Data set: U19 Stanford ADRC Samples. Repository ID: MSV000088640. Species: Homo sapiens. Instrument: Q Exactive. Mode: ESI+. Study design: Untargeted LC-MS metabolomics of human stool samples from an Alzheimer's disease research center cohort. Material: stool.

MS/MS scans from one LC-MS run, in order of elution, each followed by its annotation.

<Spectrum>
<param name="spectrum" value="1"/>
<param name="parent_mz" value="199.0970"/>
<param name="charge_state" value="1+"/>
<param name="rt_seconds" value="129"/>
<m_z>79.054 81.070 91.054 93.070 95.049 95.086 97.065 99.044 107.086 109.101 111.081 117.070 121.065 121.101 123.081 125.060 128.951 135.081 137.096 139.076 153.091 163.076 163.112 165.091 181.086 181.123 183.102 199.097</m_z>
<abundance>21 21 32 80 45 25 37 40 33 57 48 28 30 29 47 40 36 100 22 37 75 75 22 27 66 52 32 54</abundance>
<annotation>"C6H7+ (C4H8O4 lost)" "C6H9+ (C4H6O4 lost)" "C7H7+ (C3H8O4 lost)" "C7H9+ (C3H6O4 lost)" "C6H7O+ (C4H8O3 lost)" "C7H11+ (C3H4O4 lost)" "C6H9O+ (C4H6O3 lost)" "C5H7O2+ (C5H8O2 lost)" "C8H11+ (C2H4O4 lost)" "C8H13+ (C2H2O4 lost)" "C7H11O+ (C3H4O3 lost)" "C9H9+ (CH6O4 lost)" "C8H9O+ (C2H6O3 lost)" "C9H13+ (CH2O4 lost)" "C8H11O+ (C2H4O3 lost)" "C7H9O2+ (C3H6O2 lost)" "" "C9H11O+ (CH2O2 + H2O lost)" "C9H13O+ (CH2O3 lost)" "C8H11O2+ (C2H4O2 lost)" "C9H13O2+ (CH2O2 lost)" "C10H11O2+ (2 H2O lost)" "" "" "C10H13O3+ (H2O lost)" "" "" "precursor"</annotation>
</Spectrum>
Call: The ion is C10H15O4+. (p = 1.00)

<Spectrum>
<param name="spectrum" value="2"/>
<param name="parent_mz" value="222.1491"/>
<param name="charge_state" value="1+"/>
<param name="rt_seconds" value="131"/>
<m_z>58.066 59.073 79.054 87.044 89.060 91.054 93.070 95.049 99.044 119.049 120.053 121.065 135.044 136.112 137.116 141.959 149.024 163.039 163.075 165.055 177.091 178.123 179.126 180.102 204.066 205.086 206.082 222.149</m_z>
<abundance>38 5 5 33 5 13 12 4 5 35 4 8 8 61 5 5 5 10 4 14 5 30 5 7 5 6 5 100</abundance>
<annotation>"C3H8N+ (C10H12O2 lost)" "" "C6H7+ (C7H13NO2 lost)" "C4H7O2+ (C9H13N lost)" "" "C7H7+ (C6H13NO2 lost)" "C7H9+ (C6H11NO2 lost)" "C6H7O+ (C7H13NO lost)" "C5H7O2+ (C8H13N lost)" "C8H7O+ (C5H13NO lost)" "" "C8H9O+ (C5H11NO lost)" "C8H7O2+ (C5H13N lost)" "C9H14N+ (C4H6O2 lost)" "" "" "" "" "C10H11O2+ (C3H9N lost)" "" "C11H13O2+ (C2H7N lost)" "C11H16NO+ (C2H4O lost)" "" "C10H14NO2+ (C3H6 lost)" "" "" "" "precursor"</annotation>
</Spectrum>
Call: The ion is C13H20NO2+. (p = 0.99)

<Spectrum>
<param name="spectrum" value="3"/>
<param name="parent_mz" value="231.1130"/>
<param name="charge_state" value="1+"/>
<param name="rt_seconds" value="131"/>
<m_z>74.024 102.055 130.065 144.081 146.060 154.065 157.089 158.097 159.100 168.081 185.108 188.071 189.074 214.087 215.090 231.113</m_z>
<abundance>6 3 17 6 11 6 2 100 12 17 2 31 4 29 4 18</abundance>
<annotation>"C2H4NO2+ (C11H11N lost)" "C4H8NO2+ (C9H7N lost)" "C9H8N+ indolylmethyl (quinolinium)" "C10H10N+ (C3H5NO2 lost)" "C9H8NO+ (C4H7NO lost)" "C11H8N+ (C2H7NO2 lost)" "" "C11H12N+ (C2H3NO2 lost)" "" "C12H10N+ (CH5NO2 lost)" "C12H13N2+ (CH2O2 lost)" "C11H10NO2+ (C2H5N lost)" "" "C13H12NO2+ (NH3 lost)" "" "precursor"</annotation>
</Spectrum>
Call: Putatively Tetrahydroharman-3-carboxylic acid (C13H14N2O2, [M+H]+): CC1NC(C(=O)O)Cc2c1[nH]c1ccccc21

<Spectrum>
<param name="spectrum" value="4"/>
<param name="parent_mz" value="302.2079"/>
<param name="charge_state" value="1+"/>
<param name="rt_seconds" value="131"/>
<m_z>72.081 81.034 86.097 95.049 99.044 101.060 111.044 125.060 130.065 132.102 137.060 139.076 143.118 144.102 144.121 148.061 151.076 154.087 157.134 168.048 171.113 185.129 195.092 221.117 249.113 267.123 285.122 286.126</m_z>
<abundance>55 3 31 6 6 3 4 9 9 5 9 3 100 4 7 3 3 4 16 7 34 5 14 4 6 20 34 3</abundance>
<annotation>"C4H10N+" "" "C5H12N+" "C6H7O+" "C5H7O2+" "" "C6H7O2+ (C8H21N3O2 lost)" "C7H9O2+ (C7H19N3O2 lost)" "C9H8N+ (C5H20N2O4 lost)" "C6H14NO2+ (C8H14N2O2 lost)" "C8H9O2+ (C6H19N3O2 lost)" "" "C7H15N2O+ (C7H13NO3 lost)" "" "" "" "" "" "C8H17N2O+ (C6H11NO3 lost)" "" "C8H15N2O2+ (C6H13NO2 lost)" "C9H17N2O2+ (C5H11NO2 lost)" "" "" "" "" "" ""</annotation>
</Spectrum>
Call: C14H28N3O4+; most likely C14H27N3O4 as [M+H]+. No structure assigned. (p = 0.92).
Possible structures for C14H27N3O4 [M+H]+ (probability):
- Ala-Val-Ile, CCC(C)C(NC(=O)C(NC(=O)C(C)N)C(C)C)C(=O)O: 0.16
- Ala-Val-Leu, CC(C)CC(NC(=O)C(NC(=O)C(C)N)C(C)C)C(=O)O: 0.12
- none of these: 0.72

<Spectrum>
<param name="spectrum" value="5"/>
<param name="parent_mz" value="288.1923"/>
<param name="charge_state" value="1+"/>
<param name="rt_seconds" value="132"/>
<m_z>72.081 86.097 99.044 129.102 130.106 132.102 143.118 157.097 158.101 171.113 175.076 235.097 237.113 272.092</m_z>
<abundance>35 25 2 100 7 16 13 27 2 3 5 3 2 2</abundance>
<annotation>"C4H10N+" "C5H12N+" "" "C6H13N2O+ (C7H13NO3 lost)" "" "C6H14NO2+ (C7H12N2O2 lost)" "C7H15N2O+ (C6H11NO3 lost)" "C7H13N2O2+ (C6H13NO2 lost)" "" "" "" "" "" ""</annotation>
</Spectrum>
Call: C13H26N3O4+; most likely C13H25N3O4 as [M+H]+. No structure assigned. (p = 0.98).
Possible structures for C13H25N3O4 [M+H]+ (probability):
- Gly-Val-Leu, CC(C)CC(NC(=O)C(NC(=O)CN)C(C)C)C(=O)O: 0.32
- Gly-Val-Ile, CCC(C)C(NC(=O)C(NC(=O)CN)C(C)C)C(=O)O: 0.07
- none of these: 0.61

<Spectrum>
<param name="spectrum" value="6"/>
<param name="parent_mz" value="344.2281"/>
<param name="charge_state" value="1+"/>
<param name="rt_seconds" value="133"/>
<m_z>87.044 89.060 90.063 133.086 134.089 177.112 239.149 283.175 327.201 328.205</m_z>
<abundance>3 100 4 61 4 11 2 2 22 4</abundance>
<annotation>"" "C4H9O2+ (piece *CCOCCO)" "" "C6H13O3+ (piece *CCOCCOCCO)" "" "C8H17O4+ (piece *CCOCCOCCOCCO)" "" "" "C14H31O8+ (NH3 lost)" ""</annotation>
</Spectrum>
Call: heptaethylene glycol, OCCOCCOCCOCCOCCOCCOCCO; C14H30O8, [M+NH4]+. No standard was run. (p = 0.96).
Possible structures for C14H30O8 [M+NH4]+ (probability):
- heptaethylene glycol, OCCOCCOCCOCCOCCOCCOCCO: 0.96
- none of these: 0.04

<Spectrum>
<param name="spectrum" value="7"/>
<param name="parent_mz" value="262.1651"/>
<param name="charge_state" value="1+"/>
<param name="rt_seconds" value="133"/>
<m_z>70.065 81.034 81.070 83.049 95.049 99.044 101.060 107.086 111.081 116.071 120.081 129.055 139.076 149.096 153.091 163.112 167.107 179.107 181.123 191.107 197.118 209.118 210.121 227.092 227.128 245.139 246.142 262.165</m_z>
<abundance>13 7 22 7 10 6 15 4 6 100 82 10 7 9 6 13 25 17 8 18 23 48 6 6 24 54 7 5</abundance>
<annotation>"" "C5H5O+ (C7H19NO4 lost)" "C6H9+ (C6H15NO5 lost)" "C5H7O+ (C7H17NO4 lost)" "C6H7O+ (C6H17NO4 lost)" "C5H7O2+ (C7H17NO3 lost)" "C5H9O2+ (C7H15NO3 lost)" "C8H11+ (C4H13NO5 lost)" "C7H11O+ (C5H13NO4 lost)" "" "" "C6H9O3+ (C6H15NO2 lost)" "C8H11O2+ (C4H13NO3 lost)" "C10H13O+ (C2H11NO4 lost)" "C9H13O2+ (C3H11NO3 lost)" "C11H15O+ (CH9NO4 lost)" "C10H15O2+ (C2H9NO3 lost)" "C11H15O2+ (CH9NO3 lost)" "C11H17O2+ (CH7NO3 lost)" "C12H15O2+ (H9NO3 lost)" "C11H17O3+ (CH7NO2 lost)" "C12H17O3+ (2 H2O + NH3 lost)" "" "" "C12H19O4+ (H2O + NH3 lost)" "C12H21O5+ (NH3 lost)" "" "precursor"</annotation>
</Spectrum>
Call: The ion is C12H24NO5+. (p = 1.00)

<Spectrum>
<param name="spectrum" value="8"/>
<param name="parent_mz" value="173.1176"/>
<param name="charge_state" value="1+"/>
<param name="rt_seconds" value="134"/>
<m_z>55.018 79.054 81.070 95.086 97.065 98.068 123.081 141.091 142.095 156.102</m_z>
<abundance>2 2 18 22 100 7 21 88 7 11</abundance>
<annotation>"" "" "C6H9+ (C3H8O3 lost)" "C7H11+ (C2H6O3 lost)" "C6H9O+ (C3H8O2 lost)" "" "C8H11O+ (CH6O2 lost)" "C8H13O2+ (CH4O lost)" "" ""</annotation>
</Spectrum>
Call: C9H17O3+; most likely C9H16O3 as [M+H]+. No structure assigned. (p = 0.96).
Possible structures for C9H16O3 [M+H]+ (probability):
- methyl 3-(oxan-3-yl)propanoate, COC(=O)CCC1CCCOC1: 0.11
- none of these: 0.89

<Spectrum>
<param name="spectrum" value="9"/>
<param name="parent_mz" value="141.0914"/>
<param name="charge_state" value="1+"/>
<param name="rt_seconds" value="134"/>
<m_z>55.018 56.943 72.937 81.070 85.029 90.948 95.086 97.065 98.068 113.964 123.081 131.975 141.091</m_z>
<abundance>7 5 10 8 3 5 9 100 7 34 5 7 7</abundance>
<annotation>"C3H3O+ (C5H10O lost)" "" "" "C6H9+ (C2H4O2 lost)" "" "" "C7H11+ (CH2O2 lost)" "C6H9O+ (C2H4O lost)" "" "" "C8H11O+ (H2O lost)" "" "precursor"</annotation>
</Spectrum>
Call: The ion is C8H13O2+. (p = 1.00).
Possible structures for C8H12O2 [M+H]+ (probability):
- ethenyl hex-2-enoate, C=COC(=O)C=CCCC: 0.23
- 6-ethenoxyhex-1-en-3-one, C=COCCCC(=O)C=C: 0.07
- CCCC=CC(=O)CC=O (in silico): 0.05
- 5-oxooct-6-enal, CC=CC(=O)CCCC=O: 0.04
- ethenyl 4-methylpent-2-enoate, C=COC(=O)C=CC(C)C: 0.04
- none of these: 0.57

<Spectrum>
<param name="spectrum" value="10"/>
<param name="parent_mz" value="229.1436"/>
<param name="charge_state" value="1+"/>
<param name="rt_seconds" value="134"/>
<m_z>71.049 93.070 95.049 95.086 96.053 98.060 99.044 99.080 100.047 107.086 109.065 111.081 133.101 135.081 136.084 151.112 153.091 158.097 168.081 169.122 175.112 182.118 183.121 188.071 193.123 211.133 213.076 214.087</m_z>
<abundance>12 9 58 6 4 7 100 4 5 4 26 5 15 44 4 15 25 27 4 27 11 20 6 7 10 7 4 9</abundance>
<annotation>"C4H7O+ (C8H14O3 lost)" "C7H9+ (C5H12O4 lost)" "C6H7O+ (C6H14O3 lost)" "C7H11+ (C5H10O4 lost)" "" "" "C5H7O2+ (C7H14O2 lost)" "" "" "C8H11+ (C4H10O4 lost)" "C7H9O+ (C5H12O3 lost)" "C7H11O+ (C5H10O3 lost)" "C10H13+ (C2H8O4 lost)" "C9H11O+ (C3H10O3 lost)" "" "C10H15O+ (C2H6O3 lost)" "C9H13O2+ (C3H8O2 lost)" "" "" "C10H17O2+ (C2H4O2 lost)" "C12H15O+ (3 H2O lost)" "" "" "" "C12H17O2+ (2 H2O lost)" "C12H19O3+ (H2O lost)" "" ""</annotation>
</Spectrum>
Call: C12H21O4+; most likely C12H20O4 as [M+H]+. No structure assigned. (p = 0.95).
Possible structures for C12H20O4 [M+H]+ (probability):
- 11-hydroxydodecane-2,5,8-trione, CC(=O)CCC(=O)CCC(=O)CCC(C)O: 0.10
- none of these: 0.90

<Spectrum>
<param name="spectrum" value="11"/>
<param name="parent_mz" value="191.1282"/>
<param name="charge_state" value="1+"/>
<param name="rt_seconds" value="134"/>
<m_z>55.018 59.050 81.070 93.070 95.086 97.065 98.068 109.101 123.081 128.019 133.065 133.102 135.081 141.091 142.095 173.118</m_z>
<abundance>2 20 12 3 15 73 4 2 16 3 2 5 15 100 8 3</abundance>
<annotation>"" "C3H7O+ (C6H12O3 lost)" "C6H9+ (C3H10O4 lost)" "" "C7H11+ (C2H8O4 lost)" "C6H9O+ (C3H10O3 lost)" "" "" "C8H11O+ (CH8O3 lost)" "" "" "" "" "C8H13O2+ (CH6O2 lost)" "" ""</annotation>
</Spectrum>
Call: C9H19O4+; most likely C9H18O4 as [M+H]+. No structure assigned. (p = 0.96).
Possible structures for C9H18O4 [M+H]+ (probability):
- 2-(methoxymethyl)-4,6-dimethyloxane-3,5-diol, COCC1OC(C)C(O)C(C)C1O: 0.04
- methyl (6S)-6,8-dihydroxyoctanoate, COC(=O)CCCCC(O)CCO: 0.04
- 2-(methoxymethyl)-5,6-dimethyloxane-3,4-diol, COCC1OC(C)C(C)C(O)C1O: 0.04
- none of these: 0.88

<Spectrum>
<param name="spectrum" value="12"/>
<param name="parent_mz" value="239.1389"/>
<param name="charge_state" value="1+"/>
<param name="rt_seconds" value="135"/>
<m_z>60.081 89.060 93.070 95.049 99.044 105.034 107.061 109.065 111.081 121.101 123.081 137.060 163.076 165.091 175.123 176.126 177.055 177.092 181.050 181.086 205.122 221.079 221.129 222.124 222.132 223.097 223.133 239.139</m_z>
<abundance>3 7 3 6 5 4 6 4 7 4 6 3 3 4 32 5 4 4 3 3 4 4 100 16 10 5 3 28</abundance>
<annotation>"" "" "" "C6H7O+ (C6H12N2O2 lost)" "C5H7O2+ (C7H12N2O lost)" "C7H5O+ (C5H14N2O2 lost)" "C6H7N2+ (C6H12O3 lost)" "C7H9O+ (C5H10N2O2 lost)" "C7H11O+ (C5H8N2O2 lost)" "C9H13+ (C3H6N2O3 lost)" "C8H11O+ (C4H8N2O2 lost)" "" "" "" "C11H15N2+ (CH2O2 + H2O lost)" "" "" "" "" "" "" "" "C12H17N2O2+ (H2O lost)" "" "" "" "" "precursor"</annotation>
</Spectrum>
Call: C12H19N2O3+; most likely C12H18N2O3 as [M+H]+. No structure assigned. (p = 0.92)

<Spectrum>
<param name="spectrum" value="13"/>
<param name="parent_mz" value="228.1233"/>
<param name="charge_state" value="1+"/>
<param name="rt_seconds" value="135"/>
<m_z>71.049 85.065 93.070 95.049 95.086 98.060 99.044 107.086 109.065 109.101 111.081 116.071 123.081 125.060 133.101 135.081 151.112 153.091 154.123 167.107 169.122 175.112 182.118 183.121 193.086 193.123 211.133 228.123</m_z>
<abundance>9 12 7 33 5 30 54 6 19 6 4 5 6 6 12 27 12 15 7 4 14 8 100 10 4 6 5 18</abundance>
<annotation>"C4H7O+ (C7H11NO3 lost)" "C5H9O+ (C6H9NO3 lost)" "C7H9+ (C4H9NO4 lost)" "C6H7O+ (C5H11NO3 lost)" "C7H11+ (C4H7NO4 lost)" "C5H8NO+ (C6H10O3 lost)" "C5H7O2+ (C6H11NO2 lost)" "C8H11+ (C3H7NO4 lost)" "C7H9O+ (C4H9NO3 lost)" "C8H13+ (C3H5NO4 lost)" "C7H11O+ (C4H7NO3 lost)" "C5H10NO2+ (C6H8O2 lost)" "C8H11O+ (C3H7NO3 lost)" "C7H9O2+ (C4H9NO2 lost)" "C10H13+ (CH5NO4 lost)" "C9H11O+ (C2H7NO3 lost)" "C10H15O+ (CH3NO3 lost)" "C9H13O2+ (C2H5NO2 lost)" "C9H16NO+ (C2H2O3 lost)" "" "C10H17O2+ (CHNO2 lost)" "" "C10H16NO2+ (CH2O2 lost)" "" "C11H13O3+ (H2O + NH3 lost)" "" "" "precursor"</annotation>
</Spectrum>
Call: The ion is C11H18NO4+. (p = 0.99)

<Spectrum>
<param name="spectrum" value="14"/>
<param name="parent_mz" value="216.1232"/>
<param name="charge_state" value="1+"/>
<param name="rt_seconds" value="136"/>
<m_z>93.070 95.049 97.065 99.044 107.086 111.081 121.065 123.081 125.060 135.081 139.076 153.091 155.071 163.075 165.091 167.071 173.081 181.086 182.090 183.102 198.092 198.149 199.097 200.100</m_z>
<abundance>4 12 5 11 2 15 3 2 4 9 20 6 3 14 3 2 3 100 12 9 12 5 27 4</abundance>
<annotation>"" "C6H7O+ (C4H11NO3 lost)" "C6H9O+ (C4H9NO3 lost)" "C5H7O2+ (C5H11NO2 lost)" "" "C7H11O+ (C3H7NO3 lost)" "" "" "C7H9O2+ (C3H9NO2 lost)" "C9H11O+ (CH7NO3 lost)" "C8H11O2+ (C2H7NO2 lost)" "C9H13O2+ (CH5NO2 lost)" "" "C10H11O2+ (2 H2O + NH3 lost)" "" "" "" "C10H13O3+ (H2O + NH3 lost)" "" "" "" "" "C10H15O4+ (NH3 lost)" ""</annotation>
</Spectrum>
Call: The ion is C10H18NO4+. (p = 1.00)

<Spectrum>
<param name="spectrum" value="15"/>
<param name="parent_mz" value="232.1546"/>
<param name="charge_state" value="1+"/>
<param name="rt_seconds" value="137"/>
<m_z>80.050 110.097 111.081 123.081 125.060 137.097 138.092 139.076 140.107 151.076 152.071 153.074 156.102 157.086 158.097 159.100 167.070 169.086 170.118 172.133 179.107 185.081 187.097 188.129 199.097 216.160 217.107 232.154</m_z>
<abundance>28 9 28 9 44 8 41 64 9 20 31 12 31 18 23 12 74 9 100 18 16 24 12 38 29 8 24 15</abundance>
<annotation>"" "" "C7H11O+ (C4H11NO3 lost)" "C8H11O+ (C3H11NO3 lost)" "C7H9O2+ (C4H13NO2 lost)" "C9H13O+ (C2H9NO3 lost)" "" "C8H11O2+ (C3H11NO2 lost)" "" "C9H11O2+ (C2H11NO2 lost)" "C8H10NO2+ (C3H12O2 lost)" "" "C8H14NO2+ (C3H8O2 lost)" "C8H13O3+ (C3H9NO lost)" "" "" "" "C9H13O3+ (C2H9NO lost)" "C9H16NO2+ (C2H6O2 lost)" "C9H18NO2+ (C2H4O2 lost)" "C11H15O2+ (2 H2O + NH3 lost)" "" "C9H15O4+ (C2H7N lost)" "C9H18NO3+ (C2H4O lost)" "" "" "" "precursor"</annotation>
</Spectrum>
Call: The ion is C11H22NO4+. (p = 1.00)

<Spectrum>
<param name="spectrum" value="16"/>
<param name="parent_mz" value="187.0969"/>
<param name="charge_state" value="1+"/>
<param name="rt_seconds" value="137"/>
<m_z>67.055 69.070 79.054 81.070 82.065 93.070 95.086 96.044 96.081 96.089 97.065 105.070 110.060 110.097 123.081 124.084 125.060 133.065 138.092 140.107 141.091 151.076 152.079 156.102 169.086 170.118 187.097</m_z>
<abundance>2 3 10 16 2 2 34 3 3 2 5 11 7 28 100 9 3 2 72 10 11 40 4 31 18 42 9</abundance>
<annotation>"" "" "C6H7+ (C3H8O4 lost)" "C6H9+ (C3H6O4 lost)" "" "" "C7H11+ (C2H4O4 lost)" "" "" "" "C6H9O+ (C3H6O3 lost)" "C8H9+ (CH6O4 lost)" "" "" "C8H11O+ (CH2O2 + H2O lost)" "" "" "" "" "" "C8H13O2+ (CH2O2 lost)" "C9H11O2+ (2 H2O lost)" "" "" "C9H13O3+ (H2O lost)" "" "precursor"</annotation>
</Spectrum>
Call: C9H15O4+; most likely C9H14O4 as [M+H]+. No structure assigned. (p = 0.93)

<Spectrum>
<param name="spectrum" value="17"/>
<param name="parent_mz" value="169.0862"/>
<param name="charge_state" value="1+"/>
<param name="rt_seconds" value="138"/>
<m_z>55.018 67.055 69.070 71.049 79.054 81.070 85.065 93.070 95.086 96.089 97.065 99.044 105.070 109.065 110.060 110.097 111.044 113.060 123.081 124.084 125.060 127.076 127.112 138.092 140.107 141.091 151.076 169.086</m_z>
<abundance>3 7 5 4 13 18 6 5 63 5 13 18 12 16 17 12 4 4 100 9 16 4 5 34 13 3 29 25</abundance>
<annotation>"" "C5H7+ (C4H6O3 lost)" "C5H9+ (C4H4O3 lost)" "C4H7O+ (C5H6O2 lost)" "C6H7+ (C3H6O3 lost)" "C6H9+ (C3H4O3 lost)" "C5H9O+ (C4H4O2 lost)" "C7H9+ (C2H4O3 lost)" "C7H11+ (C2H2O3 lost)" "" "C6H9O+ (C3H4O2 lost)" "C5H7O2+ (C4H6O lost)" "C8H9+ (CH2O2 + H2O lost)" "C7H9O+ (C2H4O2 lost)" "" "" "C6H7O2+ (C3H6O lost)" "C6H9O2+ (C3H4O lost)" "C8H11O+ (CH2O2 lost)" "" "C7H9O2+ (C2H4O lost)" "" "" "" "" "" "C9H11O2+ (H2O lost)" "precursor"</annotation>
</Spectrum>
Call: The ion is C9H13O3+. (p = 1.00)

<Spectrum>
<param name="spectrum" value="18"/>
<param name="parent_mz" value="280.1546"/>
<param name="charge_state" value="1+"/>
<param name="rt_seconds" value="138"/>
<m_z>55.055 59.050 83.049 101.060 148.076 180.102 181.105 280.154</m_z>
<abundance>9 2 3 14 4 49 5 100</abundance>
<annotation>"C4H7+" "" "C5H7O+ (C10H15NO3 lost)" "C5H9O2+ (C10H13NO2 lost)" "C9H10NO+ (C6H12O3 lost)" "C10H14NO2+ (C5H8O2 lost)" "" "precursor"</annotation>
</Spectrum>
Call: Tentative composition C15H22NO4+. (p = 0.74)

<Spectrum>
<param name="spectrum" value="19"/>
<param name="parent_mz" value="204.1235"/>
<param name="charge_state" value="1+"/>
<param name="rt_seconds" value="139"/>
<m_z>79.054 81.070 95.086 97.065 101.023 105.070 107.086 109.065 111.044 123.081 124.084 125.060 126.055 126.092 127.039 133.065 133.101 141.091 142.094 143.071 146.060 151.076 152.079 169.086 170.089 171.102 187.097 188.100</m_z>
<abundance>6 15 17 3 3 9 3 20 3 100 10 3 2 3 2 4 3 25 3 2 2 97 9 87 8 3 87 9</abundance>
<annotation>"C6H7+ (C3H11NO4 lost)" "C6H9+ (C3H9NO4 lost)" "C7H11+ (C2H7NO4 lost)" "" "" "C8H9+ (CH9NO4 lost)" "" "C7H9O+ (C2H9NO3 lost)" "" "C8H11O+ (CH7NO3 lost)" "" "" "" "" "" "C9H9O+ (H9NO3 lost)" "" "C8H13O2+ (CH5NO2 lost)" "" "" "" "C9H11O2+ (2 H2O + NH3 lost)" "" "C9H13O3+ (H2O + NH3 lost)" "" "" "C9H15O4+ (NH3 lost)" ""</annotation>
</Spectrum>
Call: The ion is C9H18NO4+. (p = 1.00)

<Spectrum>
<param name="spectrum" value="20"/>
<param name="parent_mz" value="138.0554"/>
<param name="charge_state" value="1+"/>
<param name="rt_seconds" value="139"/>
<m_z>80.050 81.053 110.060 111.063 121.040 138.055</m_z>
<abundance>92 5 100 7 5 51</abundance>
<annotation>"C5H6N+ (C2H2O2 lost)" "" "C6H8NO+ (CO lost)" "" "" "precursor"</annotation>
</Spectrum>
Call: The ion is C7H8NO2+. (p = 0.94)

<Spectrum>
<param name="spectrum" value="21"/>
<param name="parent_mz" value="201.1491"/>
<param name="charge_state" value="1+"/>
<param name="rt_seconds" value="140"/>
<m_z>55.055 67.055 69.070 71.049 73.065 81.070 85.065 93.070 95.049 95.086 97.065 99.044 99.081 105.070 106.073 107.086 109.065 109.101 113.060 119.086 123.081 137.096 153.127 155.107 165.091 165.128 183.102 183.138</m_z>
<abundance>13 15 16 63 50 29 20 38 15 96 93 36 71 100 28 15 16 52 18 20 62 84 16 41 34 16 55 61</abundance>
<annotation>"C4H7+ (C7H14O3 lost)" "C5H7+ (C6H14O3 lost)" "C5H9+ (C6H12O3 lost)" "C4H7O+ (C7H14O2 lost)" "C4H9O+ (C7H12O2 lost)" "C6H9+ (C5H12O3 lost)" "C5H9O+ (C6H12O2 lost)" "C7H9+ (C4H12O3 lost)" "C6H7O+ (C5H14O2 lost)" "C7H11+ (C4H10O3 lost)" "C6H9O+ (C5H12O2 lost)" "C5H7O2+ (C6H14O lost)" "C6H11O+ (C5H10O2 lost)" "C8H9+ (C3H12O3 lost)" "" "C8H11+ (C3H10O3 lost)" "C7H9O+ (C4H12O2 lost)" "C8H13+ (C3H8O3 lost)" "C6H9O2+ (C5H12O lost)" "C9H11+ (C2H10O3 lost)" "C8H11O+ (C3H10O2 lost)" "C9H13O+ (C2H8O2 lost)" "C10H17O+ (CH4O2 lost)" "C9H15O2+ (C2H6O lost)" "" "C11H17O+ (2 H2O lost)" "" "C11H19O2+ (H2O lost)"</annotation>
</Spectrum>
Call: C11H21O3+; most likely C11H20O3 as [M+H]+. No structure assigned. (p = 0.85)

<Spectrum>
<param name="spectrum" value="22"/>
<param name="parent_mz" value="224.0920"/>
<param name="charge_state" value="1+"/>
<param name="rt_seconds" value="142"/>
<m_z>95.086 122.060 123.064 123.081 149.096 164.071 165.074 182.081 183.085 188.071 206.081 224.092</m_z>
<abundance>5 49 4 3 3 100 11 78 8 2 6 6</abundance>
<annotation>"C7H11+ (C4H3NO4 lost)" "C7H8NO+ (C4H6O3 lost)" "" "" "" "C9H10NO2+ (C2H4O2 lost)" "" "C9H12NO3+ (C2H2O lost)" "" "" "C11H12NO3+ (H2O lost)" "precursor"</annotation>
</Spectrum>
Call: The ion is C11H14NO4+. (p = 1.00)
